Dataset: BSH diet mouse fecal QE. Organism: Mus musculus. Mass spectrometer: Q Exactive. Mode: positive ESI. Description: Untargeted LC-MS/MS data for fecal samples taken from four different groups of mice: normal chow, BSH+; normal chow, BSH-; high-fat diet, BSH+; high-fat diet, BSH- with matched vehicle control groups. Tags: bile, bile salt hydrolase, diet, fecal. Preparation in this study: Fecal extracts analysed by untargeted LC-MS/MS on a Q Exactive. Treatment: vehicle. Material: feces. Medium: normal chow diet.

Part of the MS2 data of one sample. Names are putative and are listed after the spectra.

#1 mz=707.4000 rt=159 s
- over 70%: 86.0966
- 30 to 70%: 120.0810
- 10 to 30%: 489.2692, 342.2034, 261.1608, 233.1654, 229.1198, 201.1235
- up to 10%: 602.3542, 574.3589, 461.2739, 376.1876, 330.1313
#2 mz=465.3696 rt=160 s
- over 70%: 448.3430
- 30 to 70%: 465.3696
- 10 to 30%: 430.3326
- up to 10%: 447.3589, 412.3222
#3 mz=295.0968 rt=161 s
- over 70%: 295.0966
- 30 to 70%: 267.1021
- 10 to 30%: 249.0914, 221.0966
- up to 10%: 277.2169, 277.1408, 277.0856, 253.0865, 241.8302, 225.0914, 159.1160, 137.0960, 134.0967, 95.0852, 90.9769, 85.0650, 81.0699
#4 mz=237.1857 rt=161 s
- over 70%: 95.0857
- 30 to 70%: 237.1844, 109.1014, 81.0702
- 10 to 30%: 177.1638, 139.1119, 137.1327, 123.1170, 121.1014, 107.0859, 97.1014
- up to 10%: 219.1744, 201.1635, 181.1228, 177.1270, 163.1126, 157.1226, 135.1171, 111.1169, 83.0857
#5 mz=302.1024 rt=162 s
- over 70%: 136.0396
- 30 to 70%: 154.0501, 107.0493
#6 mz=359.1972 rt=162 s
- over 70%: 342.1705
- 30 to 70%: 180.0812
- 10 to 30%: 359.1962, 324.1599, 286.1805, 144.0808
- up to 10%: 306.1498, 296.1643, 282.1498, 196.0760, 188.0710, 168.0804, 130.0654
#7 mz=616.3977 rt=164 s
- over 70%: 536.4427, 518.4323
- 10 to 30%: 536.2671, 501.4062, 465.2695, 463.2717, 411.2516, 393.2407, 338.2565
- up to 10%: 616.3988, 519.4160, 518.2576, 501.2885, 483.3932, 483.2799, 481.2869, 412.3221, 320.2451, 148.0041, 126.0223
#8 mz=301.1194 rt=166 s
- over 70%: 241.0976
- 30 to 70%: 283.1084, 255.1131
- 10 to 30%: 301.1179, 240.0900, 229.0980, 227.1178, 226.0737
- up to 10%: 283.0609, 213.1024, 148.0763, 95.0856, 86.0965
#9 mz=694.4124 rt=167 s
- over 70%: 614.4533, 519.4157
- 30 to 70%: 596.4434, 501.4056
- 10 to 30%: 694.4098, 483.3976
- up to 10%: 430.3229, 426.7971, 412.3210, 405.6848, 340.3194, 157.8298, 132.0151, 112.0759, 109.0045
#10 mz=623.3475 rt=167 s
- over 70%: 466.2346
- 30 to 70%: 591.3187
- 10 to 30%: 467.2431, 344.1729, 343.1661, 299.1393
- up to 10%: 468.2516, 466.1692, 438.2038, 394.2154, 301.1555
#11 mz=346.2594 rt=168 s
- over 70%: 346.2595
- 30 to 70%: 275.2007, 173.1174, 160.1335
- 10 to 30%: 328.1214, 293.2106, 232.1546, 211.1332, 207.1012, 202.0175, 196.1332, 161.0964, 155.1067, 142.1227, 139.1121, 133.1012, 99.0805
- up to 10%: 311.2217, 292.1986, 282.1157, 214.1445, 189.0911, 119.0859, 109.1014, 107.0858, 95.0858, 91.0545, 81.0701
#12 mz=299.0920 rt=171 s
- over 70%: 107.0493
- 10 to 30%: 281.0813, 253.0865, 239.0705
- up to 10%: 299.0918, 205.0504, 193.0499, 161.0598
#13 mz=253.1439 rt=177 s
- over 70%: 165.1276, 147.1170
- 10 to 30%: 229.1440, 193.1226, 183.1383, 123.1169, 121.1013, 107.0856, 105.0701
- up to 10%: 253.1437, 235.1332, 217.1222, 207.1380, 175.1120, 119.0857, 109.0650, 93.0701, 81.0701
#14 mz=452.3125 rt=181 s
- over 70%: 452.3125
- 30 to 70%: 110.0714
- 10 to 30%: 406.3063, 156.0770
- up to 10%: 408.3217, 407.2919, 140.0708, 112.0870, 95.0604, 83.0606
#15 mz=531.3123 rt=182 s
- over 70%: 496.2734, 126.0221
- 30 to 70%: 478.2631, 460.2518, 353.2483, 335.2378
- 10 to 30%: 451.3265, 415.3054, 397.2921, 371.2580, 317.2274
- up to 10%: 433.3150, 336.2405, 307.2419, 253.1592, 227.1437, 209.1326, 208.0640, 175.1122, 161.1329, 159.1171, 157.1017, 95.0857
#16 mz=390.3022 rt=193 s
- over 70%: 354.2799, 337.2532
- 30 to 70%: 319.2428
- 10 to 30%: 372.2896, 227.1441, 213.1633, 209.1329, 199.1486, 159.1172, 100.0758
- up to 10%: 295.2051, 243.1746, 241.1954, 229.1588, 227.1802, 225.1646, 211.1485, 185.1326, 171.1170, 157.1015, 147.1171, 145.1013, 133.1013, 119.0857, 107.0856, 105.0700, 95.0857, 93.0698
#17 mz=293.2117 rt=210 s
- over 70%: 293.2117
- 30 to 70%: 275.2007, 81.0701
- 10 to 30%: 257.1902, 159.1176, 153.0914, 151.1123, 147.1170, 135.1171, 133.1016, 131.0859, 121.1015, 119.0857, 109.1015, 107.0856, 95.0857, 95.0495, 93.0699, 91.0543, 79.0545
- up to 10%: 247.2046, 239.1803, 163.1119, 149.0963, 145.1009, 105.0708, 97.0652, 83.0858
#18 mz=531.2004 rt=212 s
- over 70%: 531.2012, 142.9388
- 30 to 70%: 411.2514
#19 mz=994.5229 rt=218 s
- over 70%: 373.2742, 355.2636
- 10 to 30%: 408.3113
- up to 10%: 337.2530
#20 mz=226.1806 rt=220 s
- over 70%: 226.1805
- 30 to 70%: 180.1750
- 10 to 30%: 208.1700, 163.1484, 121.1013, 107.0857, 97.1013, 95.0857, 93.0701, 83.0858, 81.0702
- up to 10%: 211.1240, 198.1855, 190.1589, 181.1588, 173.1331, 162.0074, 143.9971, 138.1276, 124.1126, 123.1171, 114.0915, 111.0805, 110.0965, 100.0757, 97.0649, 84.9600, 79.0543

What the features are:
1 (707.4000): Ion C34H55N6O10+, likely [M+H]+ of C34H54N6O10; structure open. Likely class: Carboxylic acids and derivatives.
Fragment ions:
- 602.3542 C31H48N5O7+
- 376.1876 C19H26N3O5+
- 342.2034 C16H28N3O5+
- 261.1608 C15H21N2O2+
- 233.1654 C14H21N2O+
- 229.1198 C11H13N6+
- 201.1235 C9H17N2O3+
- 120.0810 C8H10N+
- 86.0966 C5H12N+
2 (465.3696): Ion C27H49N2O4+, likely [M+H]+ of C27H48N2O4; structure open. Likely class: Steroids and steroid derivatives.
Candidates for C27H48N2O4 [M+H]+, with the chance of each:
- CC(CCC(=O)NCCCN)C1CCC2C3C(O)C(O)C4CC(O)CCC4(C)C3CCC12C (in silico), p=0.15
- CC(CCC(=O)NCCCN)C1C(O)CC2C3C(O)CC4CC(O)CCC4(C)C3CCC21C (in silico), p=0.04
- none of these, p=0.81
Fragment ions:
- 465.3696 C27H49N2O4+ (precursor)
- 448.3430 C27H46NO4+ loss of NH3
- 447.3589 C27H47N2O3+ loss of H2O
- 430.3326 C27H44NO3+ loss of H2O + NH3
- 412.3222 C27H42NO2+ loss of 2 H2O + NH3
3 (295.0968): Composition C18H15O4+; not identified further.
Fragment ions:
- 295.0966 C18H15O4+ (precursor)
- 277.0856 C18H13O3+ loss of H2O
- 267.1021 C17H15O3+ loss of CO
- 253.0865 C16H13O3+ loss of C2H2O
- 249.0914 C17H13O2+ loss of CH2O2
- 225.0914 C15H13O2+ loss of C3H2O2
- 221.0966 C16H13O+ loss of C2H2O3
- 81.0699 C6H9+
4 (237.1857): Composition C15H25O2+; not identified further.
Fragment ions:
- 237.1844 C15H25O2+ (precursor)
- 219.1744 C15H23O+ loss of H2O
- 201.1635 C15H21+ loss of 2 H2O
- 181.1228 C11H17O2+ loss of C4H8
- 177.1638 C13H21+ loss of C2H4O2
- 177.1270 C12H17O+ loss of C3H8O
- 163.1126 C11H15O+ loss of C4H10O
- 157.1226 C9H17O2+ loss of C6H8
- 139.1119 C9H15O+ loss of C6H10O
- 137.1327 C10H17+
- 135.1171 C10H15+
- 123.1170 C9H15+
- 121.1014 C9H13+
- 111.1169 C8H15+
- 109.1014 C8H13+
- 107.0859 C8H11+
- 97.1014 C7H13+
- 95.0857 C7H11+
- 83.0857 C6H11+
- 81.0702 C6H9+
5 (302.1024): Ion C16H16NO5+, likely [M+H]+ of C16H15NO5; structure open. Likely class: Benzene and substituted derivatives.
Fragment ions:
- 154.0501 C7H8NO3+
- 136.0396 C7H6NO2+
- 107.0493 C7H7O+
6 (359.1972): Composition C20H27N2O4+; not identified further.
Fragment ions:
- 359.1962 C20H27N2O4+ (precursor)
- 342.1705 C20H24NO4+ loss of NH3
- 324.1599 C20H22NO3+ loss of H2O + NH3
- 306.1498 C20H20NO2+ loss of 2 H2O + NH3
- 296.1643 C19H22NO2+ loss of CH5NO2
- 286.1805 C18H24NO2+ loss of C2H3NO2
- 282.1498 C18H20NO2+ loss of C2H7NO2
- 196.0760 C13H10NO+
- 188.0710 C11H10NO2+
- 180.0812 C13H10N+
- 168.0804 C12H10N+
- 144.0808 C10H10N+
- 130.0654 C9H8N+
7 (616.3977): Not annotated.
8 (301.1194): Ion C16H17N2O4+, likely [M+H]+ of C16H16N2O4; structure open.
Candidates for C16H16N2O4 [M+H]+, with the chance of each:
- C=CC1=C(C)C(=CC2=NC(=O)C(CCC(=O)O)=C2C)NC1=O, p=0.16
- none of these, p=0.84
Fragment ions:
- 301.1179 C16H17N2O4+ (precursor)
- 283.1084 C16H15N2O3+ loss of H2O
- 255.1131 C15H15N2O2+ loss of CH2O2
- 241.0976 C14H13N2O2+ loss of C2H4O2
- 240.0900 C14H12N2O2+•
- 229.0980 C13H13N2O2+ loss of C3H4O2
- 227.1178 C14H15N2O+ loss of C2H2O3
- 226.0737 C13H10N2O2+•
- 213.1024 C13H13N2O+ loss of C3H4O3
- 148.0763 C9H10NO+
- 95.0856 C7H11+
9 (694.4124): Not annotated.
10 (623.3475): No annotation.
11 (346.2594): Composition C18H36NO5+; not identified further.
Fragment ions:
- 346.2595 C18H36NO5+ (precursor)
- 311.2217 C18H31O4+ loss of H2O + NH3
- 293.2106 C18H29O3+ loss of 2 H2O + NH3
- 275.2007 C18H27O2+ loss of H9NO3
- 232.1546 C11H22NO4+
- 214.1445 C11H20NO3+
- 189.0911 C12H13O2+
- 173.1174 C9H17O3+
- 161.0964 C11H13O+
- 160.1335 C8H18NO2+
- 155.1067 C9H15O2+
- 139.1121 C9H15O+
- 133.1012 C10H13+
- 119.0859 C9H11+
- 109.1014 C8H13+
- 107.0858 C8H11+
- 99.0805 C6H11O+
- 95.0858 C7H11+
- 91.0545 C7H7+
- 81.0701 C6H9+
12 (299.0920): Composition C17H15O5+; not identified further.
Fragment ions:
- 299.0918 C17H15O5+ (precursor)
- 281.0813 C17H13O4+ loss of H2O
- 253.0865 C16H13O3+ loss of CH2O2
- 239.0705 C15H11O3+ loss of C2H4O2
- 205.0504 C11H9O4+ loss of C6H6O
- 193.0499 C10H9O4+
- 161.0598 C10H9O2+
- 107.0493 C7H7O+
13 (253.1439): Composition C14H21O4+; not identified further.
Fragment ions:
- 253.1437 C14H21O4+ (precursor)
- 235.1332 C14H19O3+ loss of H2O
- 217.1222 C14H17O2+ loss of 2 H2O
- 207.1380 C13H19O2+ loss of CH2O2
- 193.1226 C12H17O2+ loss of C2H4O2
- 183.1383 C11H19O2+ loss of C3H2O2
- 175.1120 C12H15O+ loss of C2H6O3
- 165.1276 C11H17O+ loss of C3H4O3
- 147.1170 C11H15+
- 123.1169 C9H15+
- 121.1013 C9H13+
- 119.0857 C9H11+
- 109.0650 C7H9O+
- 107.0856 C8H11+
- 105.0701 C8H9+
- 93.0701 C7H9+
- 81.0701 C6H9+
14 (452.3125): Ion C24H42N3O5+, likely [M+H]+ of C24H41N3O5; structure open. Likely class: Carboxylic acids and derivatives.
Candidates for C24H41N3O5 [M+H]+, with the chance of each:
- O=C(O)CCCCCCCCCCCCCCCCC(=O)NC(Cc1cnc[nH]1)C(=O)O (in silico), p=0.09
- O=C(CCCCCCCC1OC1CCCCCCCCO)NC(Cc1cnc[nH]1)C(=O)O (in silico), p=0.05
- none of these, p=0.86
Fragment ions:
- 452.3125 C24H42N3O5+ (precursor)
- 408.3217 C23H42N3O3+ loss of CO2
- 407.2919 C23H39N2O4+ loss of CH3NO
- 406.3063 C23H40N3O3+ loss of CH2O2
- 156.0770 C6H10N3O2+
- 140.0708 C7H10NO2+
- 112.0870 C5H10N3+
- 110.0714 C5H8N3+
- 95.0604 C5H7N2+
- 83.0606 C4H7N2+
15 (531.3123): Level 3: related to the [M+NH4]+ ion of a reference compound, CC(CCC(=O)O)C1CCC2C3C(O)CC4CC(NCCS(=O)(=O)O)CCC4(C)C3CC(O)C12C, with -H2 (-2.0157 Da). (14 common, 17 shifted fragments) So [M+NH4]+ of C26H43NO7S. The link is tentative.
Fragment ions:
- 496.2734 C26H42NO6S+ loss of H2O + NH3
- 478.2631 C26H40NO5S+ loss of 2 H2O + NH3
- 460.2518 C26H38NO4S+ loss of H9NO3
- 317.2274 C24H29+
- 227.1437 C16H19O+
- 161.1329 C12H17+
- 159.1171 C12H15+
- 157.1017 C12H13+
- 126.0221 C2H8NO3S+
- 95.0857 C7H11+
16 (390.3022): Level 3: related to the [M+H-H2O]+ ion of glycocholic acid, CC(CCC(=O)NCC(=O)O)C1CCC2C3C(O)CC4CC(O)CCC4(C)C3CC(O)C12C, with -C2H2O2 (-58.0055 Da). (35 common, 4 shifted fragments) Ion formula C24H40NO3+. Treat the relationship as a lead only.
Fragment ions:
- 372.2896 C24H38NO2+ loss of H2O
- 354.2799 C24H36NO+ loss of 2 H2O
- 337.2532 C24H33O+ loss of 2 H2O + NH3
- 319.2428 C24H31+ loss of H9NO3
- 295.2051 C21H27O+ loss of C3H13NO2
- 241.1954 C18H25+
- 229.1588 C16H21O+
- 227.1802 C17H23+
- 213.1633 C16H21+
- 211.1485 C16H19+
- 209.1329 C16H17+
- 199.1486 C15H19+
- 185.1326 C14H17+
- 171.1170 C13H15+
- 159.1172 C12H15+
- 157.1015 C12H13+
- 147.1171 C11H15+
- 145.1013 C11H13+
- 133.1013 C10H13+
- 119.0857 C9H11+
- 107.0856 C8H11+
- 105.0700 C8H9+
- 100.0758 C5H10NO+
- 95.0857 C7H11+
- 93.0698 C7H9+
17 (293.2117): Composition C18H29O3+; not identified further. Likely class: Fatty Acyls.
Fragment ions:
- 293.2117 C18H29O3+ (precursor)
- 275.2007 C18H27O2+ loss of H2O
- 257.1902 C18H25O+ loss of 2 H2O
- 239.1803 C18H23+ loss of 3 H2O
- 163.1119 C11H15O+
- 159.1176 C12H15+
- 153.0914 C9H13O2+
- 151.1123 C10H15O+
- 149.0963 C10H13O+
- 147.1170 C11H15+
- 145.1009 C11H13+
- 135.1171 C10H15+
- 133.1016 C10H13+
- 131.0859 C10H11+
- 121.1015 C9H13+
- 119.0857 C9H11+
- 109.1015 C8H13+
- 107.0856 C8H11+
- 105.0708 C8H9+
- 97.0652 C6H9O+
- 95.0857 C7H11+
- 95.0495 C6H7O+
- 93.0699 C7H9+
- 91.0543 C7H7+
- 83.0858 C6H11+
- 81.0701 C6H9+
- 79.0545 C6H7+
18 (531.2004): Unassigned.
19 (994.5229): No confident match or formula.
20 (226.1806): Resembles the [M+H-H2O]+ spectrum of Brassylic acid (O=C(O)CCCCCCCCCCCC(=O)O, m/z 227.1642); the precursor differs by +HN -O. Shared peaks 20, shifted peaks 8. That gives C13H24NO2+. The link is tentative.
Fragment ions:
- 226.1805 C13H24NO2+ (precursor)
- 208.1700 C13H22NO+ loss of H2O
- 190.1589 C13H20N+ loss of 2 H2O
- 181.1588 C12H21O+ loss of CH3NO
- 180.1750 C12H22N+ loss of CH2O2
- 173.1331 C13H17+ loss of 2 H2O + NH3
- 163.1484 C12H19+ loss of CH5NO2
- 138.1276 C9H16N+ loss of C4H8O2
- 124.1126 C8H14N+
- 123.1171 C9H15+
- 121.1013 C9H13+
- 114.0915 C6H12NO+
- 111.0805 C7H11O+
- 110.0965 C7H12N+
- 107.0857 C8H11+
- 100.0757 C5H10NO+
- 97.1013 C7H13+
- 97.0649 C6H9O+
- 95.0857 C7H11+
- 93.0701 C7H9+
- 83.0858 C6H11+
- 81.0702 C6H9+
- 79.0543 C6H7+
